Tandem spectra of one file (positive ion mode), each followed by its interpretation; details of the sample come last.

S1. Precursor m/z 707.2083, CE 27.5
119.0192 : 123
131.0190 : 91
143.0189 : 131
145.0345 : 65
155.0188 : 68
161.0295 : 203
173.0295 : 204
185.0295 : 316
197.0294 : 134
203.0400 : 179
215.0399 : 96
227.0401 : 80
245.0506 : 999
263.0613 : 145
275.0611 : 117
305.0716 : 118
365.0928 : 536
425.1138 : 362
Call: No confident match or formula.

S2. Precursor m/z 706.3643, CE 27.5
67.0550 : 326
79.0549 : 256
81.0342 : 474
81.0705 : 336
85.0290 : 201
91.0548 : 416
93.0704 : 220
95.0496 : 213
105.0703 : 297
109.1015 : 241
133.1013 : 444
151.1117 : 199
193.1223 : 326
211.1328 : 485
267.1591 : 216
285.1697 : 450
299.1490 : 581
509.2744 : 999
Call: Likely formula C33H52O15 ([M+NH4]+, ion C33H56NO15+).
Annotated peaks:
509.2744: C27H41O9+
299.1490: C15H23O6+
285.1697: C15H25O5+
267.1591: C15H23O4+
211.1328: C12H19O3+
193.1223: C12H17O2+
151.1117: C10H15O+
133.1013: C10H13+
109.1015: C8H13+
105.0703: C8H9+
95.0496: C6H7O+
93.0704: C7H9+
91.0548: C7H7+
85.0290: C4H5O2+
81.0705: C6H9+
81.0342: C5H5O+
79.0549: C6H7+
67.0550: C5H7+

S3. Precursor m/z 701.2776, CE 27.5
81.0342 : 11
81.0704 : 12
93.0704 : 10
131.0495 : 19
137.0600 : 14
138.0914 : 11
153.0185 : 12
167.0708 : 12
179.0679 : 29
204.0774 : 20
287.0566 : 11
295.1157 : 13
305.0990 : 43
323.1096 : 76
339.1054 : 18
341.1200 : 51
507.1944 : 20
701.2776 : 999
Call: The ion is C34H46NaO14+.
Annotated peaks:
701.2776: precursor
341.1200: C14H22NaO8+
339.1054: C14H20NaO8+
323.1096: C14H20NaO7+
305.0990: C14H18NaO6+
295.1157: C13H20NaO6+
204.0774: C12H12O3+•
179.0679: C8H12NaO3+
167.0708: C9H11O3+
153.0185: C7H5O4+
137.0600: C8H9O2+
131.0495: C9H7O+
93.0704: C7H9+
81.0704: C6H9+
81.0342: C5H5O+

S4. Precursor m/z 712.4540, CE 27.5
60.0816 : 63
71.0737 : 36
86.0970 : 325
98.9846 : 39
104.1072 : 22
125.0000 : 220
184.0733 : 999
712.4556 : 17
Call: The ion is C38H67NO9P+.
Annotated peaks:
712.4556: precursor
184.0733: C5H15NO4P+
125.0000: C2H6O4P+
86.0970: C5H12N+
60.0816: C3H10N+

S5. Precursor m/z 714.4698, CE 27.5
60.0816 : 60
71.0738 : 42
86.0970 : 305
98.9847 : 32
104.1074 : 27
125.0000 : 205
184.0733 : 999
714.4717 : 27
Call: The ion is C38H69NO9P+. Likely class: Glycerophospholipids.
Annotated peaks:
714.4717: precursor
184.0733: C5H15NO4P+
125.0000: C2H6O4P+
86.0970: C5H12N+
60.0816: C3H10N+

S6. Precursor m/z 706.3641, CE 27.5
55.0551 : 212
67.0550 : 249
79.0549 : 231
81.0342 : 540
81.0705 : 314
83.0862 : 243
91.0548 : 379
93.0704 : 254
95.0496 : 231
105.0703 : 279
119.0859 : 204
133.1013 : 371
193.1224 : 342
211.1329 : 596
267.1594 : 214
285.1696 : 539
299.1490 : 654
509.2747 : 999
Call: Likely formula C33H52O15 ([M+NH4]+, ion C33H56NO15+).
Annotated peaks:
509.2747: C27H41O9+
299.1490: C15H23O6+
285.1696: C15H25O5+
267.1594: C15H23O4+
211.1329: C12H19O3+
193.1224: C12H17O2+
133.1013: C10H13+
119.0859: C9H11+
105.0703: C8H9+
95.0496: C6H7O+
93.0704: C7H9+
91.0548: C7H7+
83.0862: C6H11+
81.0705: C6H9+
81.0342: C5H5O+
79.0549: C6H7+
67.0550: C5H7+
55.0551: C4H7+

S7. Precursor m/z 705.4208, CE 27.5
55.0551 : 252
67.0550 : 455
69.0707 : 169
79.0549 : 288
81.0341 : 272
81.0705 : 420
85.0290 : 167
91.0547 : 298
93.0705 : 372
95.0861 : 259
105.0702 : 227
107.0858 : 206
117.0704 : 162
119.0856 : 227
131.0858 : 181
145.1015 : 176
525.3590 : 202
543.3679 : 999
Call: The ion is C39H61O11+.
Annotated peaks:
543.3679: C33H51O6+
525.3590: C33H49O5+
145.1015: C11H13+
131.0858: C10H11+
119.0856: C9H11+
117.0704: C9H9+
107.0858: C8H11+
105.0702: C8H9+
95.0861: C7H11+
93.0705: C7H9+
91.0547: C7H7+
85.0290: C4H5O2+
81.0705: C6H9+
81.0341: C5H5O+
79.0549: C6H7+
69.0707: C5H9+
67.0550: C5H7+
55.0551: C4H7+

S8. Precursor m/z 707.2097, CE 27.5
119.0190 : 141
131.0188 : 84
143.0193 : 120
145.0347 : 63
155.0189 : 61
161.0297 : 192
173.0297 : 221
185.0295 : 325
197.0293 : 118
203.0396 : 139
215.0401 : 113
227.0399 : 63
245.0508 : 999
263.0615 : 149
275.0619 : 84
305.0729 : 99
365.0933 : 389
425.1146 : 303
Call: Unassigned.

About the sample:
Species named by the depositors: Triadica sebifera
Acquired on: Q Exactive
Title: Reference metabolome of Triadica sebifera, several tissues, redundant spectra removed
